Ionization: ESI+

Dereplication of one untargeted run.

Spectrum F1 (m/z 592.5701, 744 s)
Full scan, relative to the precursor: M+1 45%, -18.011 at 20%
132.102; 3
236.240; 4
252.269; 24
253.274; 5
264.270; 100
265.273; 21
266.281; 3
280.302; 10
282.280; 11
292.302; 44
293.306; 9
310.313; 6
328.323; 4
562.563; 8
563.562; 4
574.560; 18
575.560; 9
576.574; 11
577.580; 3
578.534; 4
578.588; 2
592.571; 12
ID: Level 3: Cer 38:2;O2 | C38H73NO3 | [M+H]+. Only the total of carbons and double bonds is known.
Annotated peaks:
  592.571 C38H74NO3+ (precursor)
  574.560 C38H72NO2+ (H2O lost)
  328.323 C20H42NO2+
  310.313 C20H40NO+
  292.302 C20H38N+
  282.280 C18H36NO+
  280.302 C19H38N+
  264.270 C18H34N+
  252.269 C17H34N+

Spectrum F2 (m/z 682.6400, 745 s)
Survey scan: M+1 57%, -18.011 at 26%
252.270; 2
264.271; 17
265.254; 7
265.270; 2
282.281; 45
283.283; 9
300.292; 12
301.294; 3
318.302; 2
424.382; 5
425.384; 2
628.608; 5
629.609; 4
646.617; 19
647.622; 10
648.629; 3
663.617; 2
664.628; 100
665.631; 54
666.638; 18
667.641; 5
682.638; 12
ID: The ion is C42H84NO5+.
Annotated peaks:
  682.638 C42H84NO5+ (precursor)
  664.628 C42H82NO4+ (H2O lost)
  646.617 C42H80NO3+ (2 H2O lost)
  628.608 C42H78NO2+ (3 H2O lost)
  424.382 C26H50NO3+
  300.292 C18H38NO2+
  282.281 C18H36NO+
  265.254 C18H33O+
  264.271 C18H34N+

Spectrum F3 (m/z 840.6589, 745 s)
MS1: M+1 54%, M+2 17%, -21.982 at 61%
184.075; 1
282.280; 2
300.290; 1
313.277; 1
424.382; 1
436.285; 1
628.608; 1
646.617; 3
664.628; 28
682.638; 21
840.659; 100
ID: [M+Na]+ of HexCer 40:0;O4, C46H91NO10. This ion alone may not settle the call.
Annotated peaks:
  840.659 C46H91NNaO10+ (precursor)
  682.638 C42H84NO5+ (C4H7NaO5 lost)
  282.280 C18H36NO+

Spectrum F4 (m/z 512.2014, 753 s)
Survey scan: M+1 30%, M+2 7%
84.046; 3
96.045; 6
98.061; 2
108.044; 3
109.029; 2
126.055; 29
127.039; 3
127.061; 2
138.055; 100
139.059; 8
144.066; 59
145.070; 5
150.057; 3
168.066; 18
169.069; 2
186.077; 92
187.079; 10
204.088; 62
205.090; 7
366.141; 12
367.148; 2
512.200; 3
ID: Glycan Le-A Trisaccharide, C20H35NO15, [M+H-H2O]+, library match (level 2). SMILES OCC1OC(OC2C(NC(C)=O)C(O)OC(CO)C2OC2OC(C)C(O)C(O)C2O)C(O)C(O)C1O The isomer Glycan Le-X Trisaccharide (CC(=O)NC1C(O)OC(CO)C(OC2OC(CO)C(O)C(O)C2O)C1OC1OC(C)C(O)C(O)C1O) fits about as well.
Annotated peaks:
  512.200 C20H34NO14+ (precursor)
  366.141 C14H24NO10+ (C6H10O4 lost)
  204.088 C8H14NO5+
  186.077 C8H12NO4+
  168.066 C8H10NO3+
  144.066 C6H10NO3+
  138.055 C7H8NO2+
  127.039 C6H7O3+
  126.055 C6H8NO2+
  109.029 C6H5O2+

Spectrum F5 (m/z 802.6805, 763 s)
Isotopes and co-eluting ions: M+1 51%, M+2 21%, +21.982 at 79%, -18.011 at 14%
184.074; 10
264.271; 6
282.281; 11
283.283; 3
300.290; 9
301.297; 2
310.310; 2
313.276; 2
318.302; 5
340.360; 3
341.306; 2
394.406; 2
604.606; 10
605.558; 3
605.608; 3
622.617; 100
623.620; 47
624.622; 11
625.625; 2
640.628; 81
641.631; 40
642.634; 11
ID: C46H92NO9+; most likely C46H91NO9 as [M+H]+. No structure assigned. Class: Fatty Acyls.
Annotated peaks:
  640.628 C40H82NO4+ (C6H10O5 lost)
  622.617 C40H80NO3+ (C6H12O6 lost)
  604.606 C40H78NO2+ (C6H14O7 lost)
  318.302 C18H40NO3+
  300.290 C18H38NO2+
  282.281 C18H36NO+
  264.271 C18H34N+

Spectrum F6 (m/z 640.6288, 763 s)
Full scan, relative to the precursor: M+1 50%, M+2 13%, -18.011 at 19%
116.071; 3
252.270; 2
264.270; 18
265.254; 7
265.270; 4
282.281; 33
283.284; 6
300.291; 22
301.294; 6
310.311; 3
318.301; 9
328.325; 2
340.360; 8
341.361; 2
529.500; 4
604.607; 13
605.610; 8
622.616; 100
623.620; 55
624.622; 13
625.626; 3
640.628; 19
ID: The ion is C40H82NO4+. May be an in-source fragment of F5.
Annotated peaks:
  640.628 C40H82NO4+ (precursor)
  622.616 C40H80NO3+ (H2O lost)
  604.607 C40H78NO2+ (2 H2O lost)
  340.360 C22H46NO+
  318.301 C18H40NO3+
  300.291 C18H38NO2+
  282.281 C18H36NO+
  265.254 C18H33O+
  264.270 C18H34N+

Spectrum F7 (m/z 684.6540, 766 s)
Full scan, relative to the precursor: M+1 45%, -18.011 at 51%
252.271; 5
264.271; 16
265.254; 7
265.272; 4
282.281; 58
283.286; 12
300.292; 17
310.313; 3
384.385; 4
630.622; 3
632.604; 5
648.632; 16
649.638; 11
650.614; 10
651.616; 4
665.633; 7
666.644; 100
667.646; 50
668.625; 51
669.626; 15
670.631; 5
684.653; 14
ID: The ion is C42H86NO5+.
Annotated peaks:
  684.653 C42H86NO5+ (precursor)
  668.625 C41H82NO5+ (CH4 lost)
  666.644 C42H84NO4+ (H2O lost)
  650.614 C41H80NO4+ (CH6O lost)
  648.632 C42H82NO3+ (2 H2O lost)
  632.604 C41H78NO3+ (CH8O2 lost)
  384.385 C24H50NO2+
  300.292 C18H38NO2+
  282.281 C18H36NO+
  265.254 C18H33O+
  264.271 C18H34N+
  252.271 C17H34N+

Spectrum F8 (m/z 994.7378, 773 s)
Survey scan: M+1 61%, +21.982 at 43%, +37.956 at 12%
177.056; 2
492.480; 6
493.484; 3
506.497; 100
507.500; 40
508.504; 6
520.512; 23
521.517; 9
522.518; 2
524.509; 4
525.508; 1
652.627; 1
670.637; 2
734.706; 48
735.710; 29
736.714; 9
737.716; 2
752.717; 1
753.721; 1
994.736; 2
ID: No confident match or formula.
